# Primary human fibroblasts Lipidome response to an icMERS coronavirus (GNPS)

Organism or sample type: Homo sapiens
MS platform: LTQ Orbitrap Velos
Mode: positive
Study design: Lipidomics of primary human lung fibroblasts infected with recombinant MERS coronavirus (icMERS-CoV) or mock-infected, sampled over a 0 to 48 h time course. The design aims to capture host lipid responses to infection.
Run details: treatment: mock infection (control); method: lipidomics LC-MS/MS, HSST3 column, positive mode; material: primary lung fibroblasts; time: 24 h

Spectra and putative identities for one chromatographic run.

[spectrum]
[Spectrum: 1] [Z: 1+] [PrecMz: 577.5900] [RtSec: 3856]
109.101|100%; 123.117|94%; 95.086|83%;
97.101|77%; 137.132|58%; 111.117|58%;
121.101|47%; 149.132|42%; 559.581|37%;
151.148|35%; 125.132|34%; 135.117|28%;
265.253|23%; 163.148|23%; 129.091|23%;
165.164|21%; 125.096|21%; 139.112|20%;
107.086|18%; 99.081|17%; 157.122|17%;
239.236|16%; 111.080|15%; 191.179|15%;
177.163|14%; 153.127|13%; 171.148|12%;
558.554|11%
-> C39H77O2+; most likely C39H76O2 as [M+H]+. No structure assigned. Confidence 0.80.
Peak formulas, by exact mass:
  m/z 559.581 C39H75O+ loss of H2O
  m/z 265.253 C18H33O+
  m/z 239.236 C16H31O+
  m/z 191.179 C14H23+
  m/z 177.163 C13H21+
  m/z 165.164 C12H21+
  m/z 163.148 C12H19+
  m/z 157.122 C9H17O2+
  m/z 153.127 C10H17O+
  m/z 151.148 C11H19+
  m/z 149.132 C11H17+
  m/z 139.112 C9H15O+
  m/z 137.132 C10H17+
  m/z 135.117 C10H15+
  m/z 129.091 C7H13O2+
  m/z 125.132 C9H17+
  m/z 125.096 C8H13O+
  m/z 123.117 C9H15+
  m/z 121.101 C9H13+
  m/z 111.117 C8H15+
  m/z 111.080 C7H11O+
  m/z 109.101 C8H13+
  m/z 107.086 C8H11+
  m/z 99.081 C6H11O+
  m/z 97.101 C7H13+
  m/z 95.086 C7H11+

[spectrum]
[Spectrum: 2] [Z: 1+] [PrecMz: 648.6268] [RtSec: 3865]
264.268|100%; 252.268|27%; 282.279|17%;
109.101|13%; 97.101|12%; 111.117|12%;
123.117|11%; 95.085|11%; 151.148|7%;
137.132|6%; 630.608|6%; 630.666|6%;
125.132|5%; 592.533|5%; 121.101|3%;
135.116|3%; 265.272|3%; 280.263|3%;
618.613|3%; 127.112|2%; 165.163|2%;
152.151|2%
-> Lipid: Cer 18:1;O2/24:1 (C42H81NO3, [M+H]+).
Peak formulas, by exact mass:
  m/z 282.279 C18H36NO+
  m/z 264.268 C18H34N+
  m/z 252.268 C17H34N+
  m/z 151.148 C11H19+
  m/z 137.132 C10H17+
  m/z 125.132 C9H17+
  m/z 123.117 C9H15+
  m/z 111.117 C8H15+
  m/z 109.101 C8H13+
  m/z 97.101 C7H13+
  m/z 95.085 C7H11+

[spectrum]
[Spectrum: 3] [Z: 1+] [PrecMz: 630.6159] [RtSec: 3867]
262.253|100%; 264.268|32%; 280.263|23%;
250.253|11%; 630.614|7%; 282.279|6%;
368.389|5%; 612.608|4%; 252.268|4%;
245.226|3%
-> Cer 42:2;O2, C42H81NO3, [M+H-H2O]+; ceramide by its class-specific fragments. Sum composition; the individual chains are not resolved.
Peak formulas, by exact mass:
  m/z 630.614 precursor
  m/z 368.389 C24H50NO+
  m/z 282.279 C18H36NO+
  m/z 280.263 C18H34NO+
  m/z 264.268 C18H34N+
  m/z 262.253 C18H32N+
  m/z 250.253 C17H32N+

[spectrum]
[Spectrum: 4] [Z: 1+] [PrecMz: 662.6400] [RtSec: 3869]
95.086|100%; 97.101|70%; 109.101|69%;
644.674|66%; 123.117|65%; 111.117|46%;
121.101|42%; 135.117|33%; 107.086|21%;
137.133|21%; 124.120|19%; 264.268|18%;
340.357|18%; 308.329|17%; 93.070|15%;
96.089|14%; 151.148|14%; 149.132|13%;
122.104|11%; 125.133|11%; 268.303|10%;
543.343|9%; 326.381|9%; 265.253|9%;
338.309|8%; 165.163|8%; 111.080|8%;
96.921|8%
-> [M+H]+ of Cer 43:2;O2, C43H83NO3. Confidence 0.92.
Peak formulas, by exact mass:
  m/z 340.357 C22H46NO+
  m/z 308.329 C21H42N+
  m/z 265.253 C18H33O+
  m/z 264.268 C18H34N+
  m/z 165.163 C12H21+
  m/z 151.148 C11H19+
  m/z 149.132 C11H17+
  m/z 137.133 C10H17+
  m/z 135.117 C10H15+
  m/z 125.133 C9H17+
  m/z 123.117 C9H15+
  m/z 121.101 C9H13+
  m/z 111.117 C8H15+
  m/z 111.080 C7H11O+
  m/z 109.101 C8H13+
  m/z 107.086 C8H11+
  m/z 97.101 C7H13+
  m/z 95.086 C7H11+
  m/z 93.070 C7H9+

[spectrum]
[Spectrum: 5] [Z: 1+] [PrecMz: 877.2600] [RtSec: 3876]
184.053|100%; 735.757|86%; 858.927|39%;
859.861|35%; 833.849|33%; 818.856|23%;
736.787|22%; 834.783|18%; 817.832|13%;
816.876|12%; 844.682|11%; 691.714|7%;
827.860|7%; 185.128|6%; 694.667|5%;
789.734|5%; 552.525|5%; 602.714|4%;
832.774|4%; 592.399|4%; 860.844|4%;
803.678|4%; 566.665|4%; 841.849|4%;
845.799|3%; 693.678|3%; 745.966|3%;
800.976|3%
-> Not annotated.

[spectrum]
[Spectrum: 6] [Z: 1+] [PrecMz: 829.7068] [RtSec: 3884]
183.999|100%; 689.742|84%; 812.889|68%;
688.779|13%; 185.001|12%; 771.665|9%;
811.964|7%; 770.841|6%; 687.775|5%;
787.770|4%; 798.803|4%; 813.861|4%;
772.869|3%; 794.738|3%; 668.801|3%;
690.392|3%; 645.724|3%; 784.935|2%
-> No annotation.

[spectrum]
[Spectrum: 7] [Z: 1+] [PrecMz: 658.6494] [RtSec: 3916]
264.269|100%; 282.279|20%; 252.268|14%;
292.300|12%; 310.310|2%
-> ceramide; Cer 18:1;O2/26:1; C44H85NO3; [M+H-H2O]+.
Peak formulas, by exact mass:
  m/z 292.300 C20H38N+
  m/z 282.279 C18H36NO+
  m/z 264.269 C18H34N+
  m/z 252.268 C17H34N+

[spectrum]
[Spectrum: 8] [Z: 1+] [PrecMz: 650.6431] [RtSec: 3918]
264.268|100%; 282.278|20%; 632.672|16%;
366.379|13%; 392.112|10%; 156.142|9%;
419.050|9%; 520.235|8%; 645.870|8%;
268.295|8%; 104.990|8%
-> Fragments are those of a ceramide. Mass fits Cer 18:1;O2/24:0, C42H83NO3, as [M+H]+. Double-bond positions are not determined.
Peak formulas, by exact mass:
  m/z 282.278 C18H36NO+
  m/z 264.268 C18H34N+

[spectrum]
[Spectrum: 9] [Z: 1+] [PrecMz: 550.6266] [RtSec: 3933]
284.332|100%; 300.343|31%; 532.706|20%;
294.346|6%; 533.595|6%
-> The ion is C38H80N+. Confidence 0.92.
Peak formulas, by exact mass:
  m/z 284.332 C19H42N+

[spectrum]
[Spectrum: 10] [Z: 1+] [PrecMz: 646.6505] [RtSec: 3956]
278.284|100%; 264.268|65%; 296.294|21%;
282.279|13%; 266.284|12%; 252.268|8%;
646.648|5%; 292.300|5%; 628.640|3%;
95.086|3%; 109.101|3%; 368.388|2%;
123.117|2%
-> Fragments are those of a ceramide. Mass fits Cer 43:1;O2, C43H85NO3, as [M+H-H2O]+.
Peak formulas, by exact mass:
  m/z 646.648 precursor
  m/z 296.294 C19H38NO+
  m/z 292.300 C20H38N+
  m/z 282.279 C18H36NO+
  m/z 278.284 C19H36N+
  m/z 266.284 C18H36N+
  m/z 264.268 C18H34N+
  m/z 252.268 C17H34N+

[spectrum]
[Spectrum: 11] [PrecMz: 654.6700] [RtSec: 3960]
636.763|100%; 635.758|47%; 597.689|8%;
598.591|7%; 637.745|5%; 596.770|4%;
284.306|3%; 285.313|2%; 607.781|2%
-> No confident match or formula.

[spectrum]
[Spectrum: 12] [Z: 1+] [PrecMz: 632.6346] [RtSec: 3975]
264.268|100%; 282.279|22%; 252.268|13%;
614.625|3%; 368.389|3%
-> Lipid: Cer 18:1;O2/24:0 (C42H83NO3, [M+H-H2O]+). Double-bond positions are not determined.
Peak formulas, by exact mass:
  m/z 282.279 C18H36NO+
  m/z 264.268 C18H34N+
  m/z 252.268 C17H34N+

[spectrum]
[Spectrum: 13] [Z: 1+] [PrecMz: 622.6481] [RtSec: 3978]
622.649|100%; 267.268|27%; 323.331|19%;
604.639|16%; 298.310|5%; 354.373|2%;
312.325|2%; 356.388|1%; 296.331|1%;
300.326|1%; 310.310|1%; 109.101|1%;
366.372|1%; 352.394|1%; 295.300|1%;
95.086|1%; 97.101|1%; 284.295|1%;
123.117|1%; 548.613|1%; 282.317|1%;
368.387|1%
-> C41H84NO2+; most likely C41H83NO2 as [M+H]+. No structure assigned. Confidence 0.86.
Peak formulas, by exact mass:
  m/z 622.649 precursor
  m/z 604.639 C41H82NO+ loss of H2O
  m/z 356.388 C23H50NO+
  m/z 354.373 C23H48NO+
  m/z 323.331 C22H43O+
  m/z 312.325 C20H42NO+
  m/z 310.310 C20H40NO+
  m/z 300.326 C19H42NO+
  m/z 298.310 C19H40NO+
  m/z 296.331 C20H42N+
  m/z 267.268 C18H35O+
  m/z 109.101 C8H13+

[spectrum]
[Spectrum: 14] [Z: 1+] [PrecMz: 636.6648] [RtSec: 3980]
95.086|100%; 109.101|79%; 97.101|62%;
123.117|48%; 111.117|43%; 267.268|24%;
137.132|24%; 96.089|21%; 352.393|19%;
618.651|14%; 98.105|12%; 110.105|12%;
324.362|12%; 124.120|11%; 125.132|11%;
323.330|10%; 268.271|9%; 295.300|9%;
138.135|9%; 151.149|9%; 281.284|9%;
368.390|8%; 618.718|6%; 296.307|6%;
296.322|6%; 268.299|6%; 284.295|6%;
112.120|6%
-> The ion is C42H86NO2+. Confidence 0.93.
Peak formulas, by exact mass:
  m/z 618.651 C42H84NO+ loss of H2O
  m/z 368.390 C24H50NO+
  m/z 352.393 C24H50N+
  m/z 324.362 C22H46N+
  m/z 323.330 C22H43O+
  m/z 295.300 C20H39O+
  m/z 284.295 C18H38NO+
  m/z 281.284 C19H37O+
  m/z 268.299 C18H38N+
  m/z 267.268 C18H35O+
  m/z 151.149 C11H19+
  m/z 137.132 C10H17+
  m/z 125.132 C9H17+
  m/z 123.117 C9H15+
  m/z 111.117 C8H15+
  m/z 109.101 C8H13+
  m/z 97.101 C7H13+
  m/z 95.086 C7H11+

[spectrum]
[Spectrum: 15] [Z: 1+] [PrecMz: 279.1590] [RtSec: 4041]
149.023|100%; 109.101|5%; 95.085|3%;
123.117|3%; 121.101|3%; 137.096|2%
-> [M+H]+ of Dibutyl phthalate (C16H22O4); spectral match. O(CCCC)C(=O)c1ccccc1C(=O)OCCCC Isomers are not excluded.
Peak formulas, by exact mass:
  m/z 149.023 C8H5O3+
  m/z 137.096 C9H13O+
  m/z 123.117 C9H15+
  m/z 121.101 C9H13+
  m/z 109.101 C8H13+
  m/z 95.085 C7H11+

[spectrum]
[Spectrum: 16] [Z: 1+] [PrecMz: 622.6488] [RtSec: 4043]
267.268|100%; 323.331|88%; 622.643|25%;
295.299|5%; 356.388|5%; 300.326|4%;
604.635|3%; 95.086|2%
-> Tentative composition C41H84NO2+. Confidence 0.86.
Peak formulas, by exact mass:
  m/z 622.643 precursor
  m/z 356.388 C23H50NO+
  m/z 323.331 C22H43O+
  m/z 295.299 C20H39O+
  m/z 267.268 C18H35O+

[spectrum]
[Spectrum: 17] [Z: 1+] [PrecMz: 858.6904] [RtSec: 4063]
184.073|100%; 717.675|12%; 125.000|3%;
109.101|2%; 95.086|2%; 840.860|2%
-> Level 4: C49H97NO8P+.
Peak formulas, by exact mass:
  m/z 717.675 C47H89O4+
  m/z 184.073 C5H15NO4P+

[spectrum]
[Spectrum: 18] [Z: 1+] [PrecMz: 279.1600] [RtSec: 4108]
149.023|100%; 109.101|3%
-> C16H23O4+; most likely C16H22O4 as [M+H]+. No structure assigned. Confidence 0.95.
Candidates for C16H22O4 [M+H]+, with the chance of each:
  Dibutyl phthalate, CCCCOC(=O)c1ccccc1C(=O)OCCCC 0.31
  Octyl hydrogen phthalate, CCCCCCCCOC(=O)c1ccccc1C(=O)O 0.05
  Diisobutyl phthalate, CC(C)COC(=O)c1ccccc1C(=O)OCC(C)C 0.04
  none of these 0.60
Peak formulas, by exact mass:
  m/z 149.023 C8H5O3+

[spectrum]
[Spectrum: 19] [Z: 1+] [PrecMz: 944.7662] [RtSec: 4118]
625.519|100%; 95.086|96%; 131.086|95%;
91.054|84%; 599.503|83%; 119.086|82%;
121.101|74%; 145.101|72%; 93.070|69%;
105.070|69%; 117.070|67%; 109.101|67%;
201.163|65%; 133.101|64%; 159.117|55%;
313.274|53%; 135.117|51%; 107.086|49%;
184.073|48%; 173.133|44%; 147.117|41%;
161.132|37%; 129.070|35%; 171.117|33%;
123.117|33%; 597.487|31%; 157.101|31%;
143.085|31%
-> triacylglycerol; TG 58:10; C61H98O6; [M+NH4]+. Sum composition; the individual chains are not resolved.
Peak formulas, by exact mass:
  m/z 625.519 C41H69O4+
  m/z 599.503 C39H67O4+
  m/z 597.487 C39H65O4+
  m/z 313.274 C19H37O3+
  m/z 201.163 C15H21+
  m/z 173.133 C13H17+
  m/z 171.117 C13H15+
  m/z 161.132 C12H17+
  m/z 159.117 C12H15+
  m/z 157.101 C12H13+
  m/z 147.117 C11H15+
  m/z 145.101 C11H13+
  m/z 143.085 C11H11+
  m/z 135.117 C10H15+
  m/z 133.101 C10H13+
  m/z 131.086 C10H11+
  m/z 129.070 C10H9+
  m/z 123.117 C9H15+
  m/z 121.101 C9H13+
  m/z 119.086 C9H11+
  m/z 117.070 C9H9+
  m/z 109.101 C8H13+
  m/z 107.086 C8H11+
  m/z 105.070 C8H9+
  m/z 95.086 C7H11+
  m/z 93.070 C7H9+
  m/z 91.054 C7H7+

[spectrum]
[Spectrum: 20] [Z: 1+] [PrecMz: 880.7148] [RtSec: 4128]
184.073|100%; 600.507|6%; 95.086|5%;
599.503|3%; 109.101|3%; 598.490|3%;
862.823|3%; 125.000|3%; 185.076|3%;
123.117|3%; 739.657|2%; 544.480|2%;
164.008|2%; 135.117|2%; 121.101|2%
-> ether phosphatidylcholine; PC O-44:4; C52H98NO7P; [M+H]+. Only the total of carbons and double bonds is known.
Peak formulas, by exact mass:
  m/z 600.507 C35H71NO4P+
  m/z 184.073 C5H15NO4P+
  m/z 95.086 C7H11+

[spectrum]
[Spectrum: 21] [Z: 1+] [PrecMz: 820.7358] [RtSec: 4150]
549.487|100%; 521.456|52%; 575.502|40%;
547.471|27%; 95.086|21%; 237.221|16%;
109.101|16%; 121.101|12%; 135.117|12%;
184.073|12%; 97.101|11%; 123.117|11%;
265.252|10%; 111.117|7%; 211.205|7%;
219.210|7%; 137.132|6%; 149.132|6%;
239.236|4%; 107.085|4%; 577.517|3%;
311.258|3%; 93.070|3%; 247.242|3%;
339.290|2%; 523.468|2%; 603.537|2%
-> Level 3: TG 48:2 | C51H94O6 | [M+NH4]+.
Peak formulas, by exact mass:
  m/z 575.502 C37H67O4+
  m/z 549.487 C35H65O4+
  m/z 547.471 C35H63O4+
  m/z 521.456 C33H61O4+
  m/z 265.252 C18H33O+
  m/z 239.236 C16H31O+
  m/z 237.221 C16H29O+
  m/z 219.210 C16H27+
  m/z 211.205 C14H27O+
  m/z 149.132 C11H17+
  m/z 137.132 C10H17+
  m/z 135.117 C10H15+
  m/z 123.117 C9H15+
  m/z 121.101 C9H13+
  m/z 111.117 C8H15+
  m/z 109.101 C8H13+
  m/z 97.101 C7H13+
  m/z 95.086 C7H11+

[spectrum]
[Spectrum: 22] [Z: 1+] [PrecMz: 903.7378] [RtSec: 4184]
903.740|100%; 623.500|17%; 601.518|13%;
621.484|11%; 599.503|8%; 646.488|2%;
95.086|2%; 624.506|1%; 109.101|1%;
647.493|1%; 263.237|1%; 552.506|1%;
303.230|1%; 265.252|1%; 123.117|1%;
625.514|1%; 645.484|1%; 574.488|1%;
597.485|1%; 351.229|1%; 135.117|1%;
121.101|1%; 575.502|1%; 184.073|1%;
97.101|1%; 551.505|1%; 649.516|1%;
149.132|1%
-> C57H100NaO6+; most likely C57H100O6 as [M+Na]+. No structure assigned. Confidence 0.94.
Peak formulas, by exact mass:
  m/z 903.740 precursor
  m/z 645.484 C41H66NaO4+
  m/z 263.237 C18H31O+
  m/z 135.117 C10H15+
  m/z 123.117 C9H15+
  m/z 121.101 C9H13+
  m/z 109.101 C8H13+
  m/z 95.086 C7H11+
